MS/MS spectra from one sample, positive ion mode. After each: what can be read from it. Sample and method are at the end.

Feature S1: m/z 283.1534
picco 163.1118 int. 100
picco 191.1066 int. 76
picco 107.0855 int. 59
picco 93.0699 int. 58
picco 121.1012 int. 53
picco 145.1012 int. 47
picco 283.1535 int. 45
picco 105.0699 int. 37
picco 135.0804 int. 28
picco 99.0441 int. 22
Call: The ion is C15H23O5+. (p = 1.00). RT 616 s.
Assigned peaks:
- 93.0699 C7H9+
- 99.0441 C5H7O2+
- 105.0699 C8H9+
- 107.0855 C8H11+
- 121.1012 C9H13+
- 135.0804 C9H11O+
- 145.1012 C11H13+
- 163.1118 C11H15O+
- 191.1066 C12H15O2+
- 283.1535 C15H23O5+ (precursor)

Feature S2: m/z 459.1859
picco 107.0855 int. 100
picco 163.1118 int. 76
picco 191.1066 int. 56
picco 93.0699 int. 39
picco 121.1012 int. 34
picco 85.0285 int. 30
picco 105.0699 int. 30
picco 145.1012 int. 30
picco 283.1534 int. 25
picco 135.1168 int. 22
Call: Tentative composition C21H31O11+. (p = 0.87). RT 617 s.
Assigned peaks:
- 85.0285 C4H5O2+
- 93.0699 C7H9+
- 105.0699 C8H9+
- 107.0855 C8H11+
- 121.1012 C9H13+
- 135.1168 C10H15+
- 145.1012 C11H13+
- 163.1118 C11H15O+
- 191.1066 C12H15O2+
- 283.1534 C15H23O5+

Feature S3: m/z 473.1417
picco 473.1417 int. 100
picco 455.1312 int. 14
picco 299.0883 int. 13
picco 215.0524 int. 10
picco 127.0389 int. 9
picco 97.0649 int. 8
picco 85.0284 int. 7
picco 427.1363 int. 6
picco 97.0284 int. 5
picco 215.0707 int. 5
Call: C22H26NaO10+; most likely C22H26O10 as [M+Na]+. No structure assigned. Class: Organooxygen compounds. (p = 0.93). RT 617 s.
Assigned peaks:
- 85.0284 C4H5O2+
- 97.0284 C5H5O2+
- 97.0649 C6H9O+
- 127.0389 C6H7O3+
- 215.0524 C7H12NaO6+
- 215.0707 C13H11O3+
- 299.0883 C15H16NaO5+
- 427.1363 C21H24NaO8+
- 455.1312 C22H24NaO9+
- 473.1417 C22H26NaO10+ (precursor)

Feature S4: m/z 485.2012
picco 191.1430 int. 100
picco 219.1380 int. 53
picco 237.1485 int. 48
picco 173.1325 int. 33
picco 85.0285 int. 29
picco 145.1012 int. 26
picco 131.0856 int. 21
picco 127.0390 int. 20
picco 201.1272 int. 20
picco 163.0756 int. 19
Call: C23H33O11+; most likely C23H32O11 as [M+H]+. No structure assigned. (p = 0.97). RT 620 s.
Assigned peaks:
- 85.0285 C4H5O2+
- 127.0390 C6H7O3+
- 131.0856 C10H11+
- 145.1012 C11H13+
- 163.0756 C10H11O2+
- 173.1325 C13H17+
- 191.1430 C13H19O+
- 201.1272 C14H17O+
- 219.1380 C14H19O2+
- 237.1485 C14H21O3+

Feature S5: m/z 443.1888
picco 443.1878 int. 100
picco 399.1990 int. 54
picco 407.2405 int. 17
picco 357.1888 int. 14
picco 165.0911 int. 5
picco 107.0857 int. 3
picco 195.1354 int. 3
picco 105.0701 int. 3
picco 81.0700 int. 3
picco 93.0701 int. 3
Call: C19H32NaO10+; most likely C19H32O10 as [M+Na]+. No structure assigned. (p = 0.92). RT 626 s.
Assigned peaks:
- 81.0700 C6H9+
- 93.0701 C7H9+
- 105.0701 C8H9+
- 107.0857 C8H11+
- 165.0911 C10H13O2+
- 195.1354 C10H20NaO2+
- 357.1888 C16H30NaO7+
- 399.1990 C18H32NaO8+
- 443.1878 C19H32NaO10+ (precursor)

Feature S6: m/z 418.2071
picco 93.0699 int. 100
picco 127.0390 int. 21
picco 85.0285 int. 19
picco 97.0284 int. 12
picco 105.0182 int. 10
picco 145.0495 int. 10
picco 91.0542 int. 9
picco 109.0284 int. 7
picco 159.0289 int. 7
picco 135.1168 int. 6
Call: C19H32NO9+; most likely C19H28O9 as [M+NH4]+. No structure assigned. Class: Prenol lipids. (p = 0.94). RT 631 s.
Assigned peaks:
- 85.0285 C4H5O2+
- 91.0542 C7H7+
- 93.0699 C7H9+
- 97.0284 C5H5O2+
- 105.0182 C3H5O4+
- 109.0284 C6H5O2+
- 127.0390 C6H7O3+
- 135.1168 C10H15+
- 145.0495 C6H9O4+
- 159.0289 C6H7O5+

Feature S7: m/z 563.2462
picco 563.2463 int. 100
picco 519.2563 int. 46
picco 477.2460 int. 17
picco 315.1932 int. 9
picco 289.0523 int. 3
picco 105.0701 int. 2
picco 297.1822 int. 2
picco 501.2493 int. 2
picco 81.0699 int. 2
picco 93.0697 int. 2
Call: C27H40NaO11+; most likely C27H40O11 as [M+Na]+. No structure assigned. (p = 0.98). RT 634 s.
Assigned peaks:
- 81.0699 C6H9+
- 105.0701 C8H9+
- 289.0523 C9H14NaO9+
- 297.1822 C18H26NaO2+
- 315.1932 C18H28NaO3+
- 477.2460 C24H38NaO8+
- 519.2563 C26H40NaO9+
- 563.2463 C27H40NaO11+ (precursor)

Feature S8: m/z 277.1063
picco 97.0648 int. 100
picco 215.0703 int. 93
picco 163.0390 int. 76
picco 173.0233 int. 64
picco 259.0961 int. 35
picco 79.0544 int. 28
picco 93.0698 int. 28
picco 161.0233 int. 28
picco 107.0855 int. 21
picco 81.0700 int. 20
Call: The ion is C15H17O5+. (p = 0.96). RT 635 s.
Assigned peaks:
- 79.0544 C6H7+
- 81.0700 C6H9+
- 93.0698 C7H9+
- 97.0648 C6H9O+
- 107.0855 C8H11+
- 161.0233 C9H5O3+
- 163.0390 C9H7O3+
- 215.0703 C13H11O3+
- 259.0961 C15H15O4+

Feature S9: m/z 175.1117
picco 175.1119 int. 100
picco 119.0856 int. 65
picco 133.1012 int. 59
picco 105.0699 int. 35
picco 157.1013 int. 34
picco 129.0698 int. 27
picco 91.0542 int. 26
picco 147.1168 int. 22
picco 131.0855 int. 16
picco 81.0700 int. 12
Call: The ion is C12H15O+. Possibly formed in the source. (p = 1.00). RT 639 s.
Assigned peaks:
- 81.0700 C6H9+
- 91.0542 C7H7+
- 105.0699 C8H9+
- 119.0856 C9H11+
- 129.0698 C10H9+
- 131.0855 C10H11+
- 133.1012 C10H13+
- 147.1168 C11H15+
- 157.1013 C12H13+
- 175.1119 C12H15O+ (precursor)

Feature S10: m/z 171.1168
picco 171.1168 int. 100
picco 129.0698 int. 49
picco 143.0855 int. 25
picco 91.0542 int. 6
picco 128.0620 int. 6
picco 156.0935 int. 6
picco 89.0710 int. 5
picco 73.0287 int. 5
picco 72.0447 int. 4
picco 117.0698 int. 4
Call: The ion is C13H15+. (p = 0.99). RT 641 s.
Assigned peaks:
- 91.0542 C7H7+
- 117.0698 C9H9+
- 128.0620 C10H8+•
- 129.0698 C10H9+
- 143.0855 C11H11+
- 156.0935 C12H12+•
- 171.1168 C13H15+ (precursor)

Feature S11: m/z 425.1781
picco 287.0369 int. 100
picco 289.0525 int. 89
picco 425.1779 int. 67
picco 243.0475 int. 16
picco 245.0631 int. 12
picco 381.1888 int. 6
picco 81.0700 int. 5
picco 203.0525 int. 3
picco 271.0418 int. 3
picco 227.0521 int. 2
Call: C19H30NaO9+; most likely C19H30O9 as [M+Na]+. No structure assigned. (p = 0.98). RT 643 s.
Possible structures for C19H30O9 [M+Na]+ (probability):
- 0.49 C=CC(C)(CCC=C(C)C)OC1OC(COC(=O)CC(=O)O)C(O)C(O)C1O
- 0.18 CC(C)=CCCC(C)=CCOC1OC(COC(=O)CC(=O)O)C(O)C(O)C1O
- 0.33 not listed
Assigned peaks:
- 81.0700 C6H9+
- 243.0475 C8H12NaO7+
- 245.0631 C8H14NaO7+
- 287.0369 C9H12NaO9+
- 289.0525 C9H14NaO9+
- 381.1888 C18H30NaO7+
- 425.1779 C19H30NaO9+ (precursor)

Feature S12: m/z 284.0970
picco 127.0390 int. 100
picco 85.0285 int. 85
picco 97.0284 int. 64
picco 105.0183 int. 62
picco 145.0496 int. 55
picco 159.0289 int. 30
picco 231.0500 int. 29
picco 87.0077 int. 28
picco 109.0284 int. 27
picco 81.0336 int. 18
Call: C9H18NO9+; most likely C9H14O9 as [M+NH4]+. No structure assigned. (p = 0.97). RT 645 s.
Possible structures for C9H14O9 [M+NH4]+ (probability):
- 0.38 O=C(O)CC(=O)OCC1OC(O)C(O)C(O)C1O
- 0.62 not listed
Assigned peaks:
- 81.0336 C5H5O+
- 85.0285 C4H5O2+
- 87.0077 C3H3O3+
- 97.0284 C5H5O2+
- 105.0183 C3H5O4+
- 109.0284 C6H5O2+
- 127.0390 C6H7O3+
- 145.0496 C6H9O4+
- 159.0289 C6H7O5+
- 231.0500 C9H11O7+

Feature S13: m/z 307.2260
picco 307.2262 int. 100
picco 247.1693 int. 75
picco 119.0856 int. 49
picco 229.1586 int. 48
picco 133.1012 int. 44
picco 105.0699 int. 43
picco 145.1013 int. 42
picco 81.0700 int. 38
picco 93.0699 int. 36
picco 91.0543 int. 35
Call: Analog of 4-Androsten-11beta-ol-3,17-dione (CC12CC(O)C3C(CCC4=CC(=O)CCC43C)C1CCC2=O); mass difference +4.0313, +H4. That gives C19H30O3 ([M+H]+). The formula is firmer than the structure. RT 657 s.
Assigned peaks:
- 81.0700 C6H9+
- 91.0543 C7H7+
- 93.0699 C7H9+
- 105.0699 C8H9+
- 119.0856 C9H11+
- 133.1012 C10H13+
- 145.1013 C11H13+
- 307.2262 C19H31O3+ (precursor)

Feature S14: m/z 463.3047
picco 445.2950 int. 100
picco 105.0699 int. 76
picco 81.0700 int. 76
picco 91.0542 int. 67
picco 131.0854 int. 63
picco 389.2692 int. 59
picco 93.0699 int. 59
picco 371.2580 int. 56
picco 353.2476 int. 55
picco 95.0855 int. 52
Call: The ion is C27H43O6+. (p = 0.93). RT 657 s.
Assigned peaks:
- 81.0700 C6H9+
- 91.0542 C7H7+
- 93.0699 C7H9+
- 95.0855 C7H11+
- 105.0699 C8H9+
- 131.0854 C10H11+
- 353.2476 C24H33O2+
- 371.2580 C24H35O3+
- 389.2692 C24H37O4+
- 445.2950 C27H41O5+

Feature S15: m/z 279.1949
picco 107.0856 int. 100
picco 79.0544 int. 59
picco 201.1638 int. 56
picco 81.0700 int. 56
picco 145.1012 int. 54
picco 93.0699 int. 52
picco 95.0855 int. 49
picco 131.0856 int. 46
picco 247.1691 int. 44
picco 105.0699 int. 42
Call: The ion is C17H27O3+. (p = 1.00). RT 660 s.
Assigned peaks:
- 79.0544 C6H7+
- 81.0700 C6H9+
- 93.0699 C7H9+
- 95.0855 C7H11+
- 105.0699 C8H9+
- 107.0856 C8H11+
- 131.0856 C10H11+
- 145.1012 C11H13+
- 201.1638 C15H21+
- 247.1691 C16H23O2+

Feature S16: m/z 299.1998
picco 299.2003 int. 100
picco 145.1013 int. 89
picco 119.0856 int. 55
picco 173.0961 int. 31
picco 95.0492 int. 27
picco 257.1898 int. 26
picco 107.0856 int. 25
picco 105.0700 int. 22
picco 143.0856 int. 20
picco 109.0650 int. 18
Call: The ion is C20H27O2+. (p = 1.00). RT 674 s.
Assigned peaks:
- 95.0492 C6H7O+
- 105.0700 C8H9+
- 107.0856 C8H11+
- 109.0650 C7H9O+
- 119.0856 C9H11+
- 143.0856 C11H11+
- 145.1013 C11H13+
- 173.0961 C12H13O+
- 257.1898 C18H25O+
- 299.2003 C20H27O2+ (precursor)

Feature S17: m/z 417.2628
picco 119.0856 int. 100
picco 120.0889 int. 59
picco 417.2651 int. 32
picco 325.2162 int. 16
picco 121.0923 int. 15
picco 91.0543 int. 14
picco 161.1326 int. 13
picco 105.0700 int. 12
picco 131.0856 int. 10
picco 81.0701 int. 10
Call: The ion is C25H37O5+. (p = 0.95). RT 676 s.
Assigned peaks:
- 81.0701 C6H9+
- 91.0543 C7H7+
- 105.0700 C8H9+
- 119.0856 C9H11+
- 131.0856 C10H11+
- 161.1326 C12H17+
- 325.2162 C22H29O2+
- 417.2651 C25H37O5+ (precursor)

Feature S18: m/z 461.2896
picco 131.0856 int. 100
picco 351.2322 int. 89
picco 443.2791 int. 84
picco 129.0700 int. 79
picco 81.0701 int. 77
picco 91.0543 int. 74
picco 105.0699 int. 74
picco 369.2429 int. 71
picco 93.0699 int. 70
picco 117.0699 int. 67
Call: Tentative composition C27H41O6+. (p = 0.78). RT 680 s.
Assigned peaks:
- 81.0701 C6H9+
- 91.0543 C7H7+
- 93.0699 C7H9+
- 105.0699 C8H9+
- 117.0699 C9H9+
- 129.0700 C10H9+
- 131.0856 C10H11+
- 351.2322 C24H31O2+
- 369.2429 C24H33O3+
- 443.2791 C27H39O5+

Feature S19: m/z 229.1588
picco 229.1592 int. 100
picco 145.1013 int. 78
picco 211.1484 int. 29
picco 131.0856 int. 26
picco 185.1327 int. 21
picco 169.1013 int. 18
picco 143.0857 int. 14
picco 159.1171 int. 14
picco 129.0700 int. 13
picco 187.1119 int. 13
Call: The ion is C16H21O+. (p = 1.00). RT 682 s.
Assigned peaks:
- 129.0700 C10H9+
- 131.0856 C10H11+
- 143.0857 C11H11+
- 145.1013 C11H13+
- 159.1171 C12H15+
- 169.1013 C13H13+
- 185.1327 C14H17+
- 187.1119 C13H15O+
- 211.1484 C16H19+
- 229.1592 C16H21O+ (precursor)

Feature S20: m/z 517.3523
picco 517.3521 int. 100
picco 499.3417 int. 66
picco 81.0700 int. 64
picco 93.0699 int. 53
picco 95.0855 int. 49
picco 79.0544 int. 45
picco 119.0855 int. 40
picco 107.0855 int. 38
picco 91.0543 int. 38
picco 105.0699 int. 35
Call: The ion is C31H49O6+. (p = 0.98). RT 689 s.
Assigned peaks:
- 79.0544 C6H7+
- 81.0700 C6H9+
- 91.0543 C7H7+
- 93.0699 C7H9+
- 95.0855 C7H11+
- 105.0699 C8H9+
- 107.0855 C8H11+
- 119.0855 C9H11+
- 499.3417 C31H47O5+
- 517.3521 C31H49O6+ (precursor)

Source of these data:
Source: Solanum lycopersicum
Acquired on: Q Exactive
Run details: method: Scherzo column, positive ESI, Q Exactive; material: Leaves; extract: methanol-water (1:1)
Project: Tomato Endophyte Positive Mode
Accession: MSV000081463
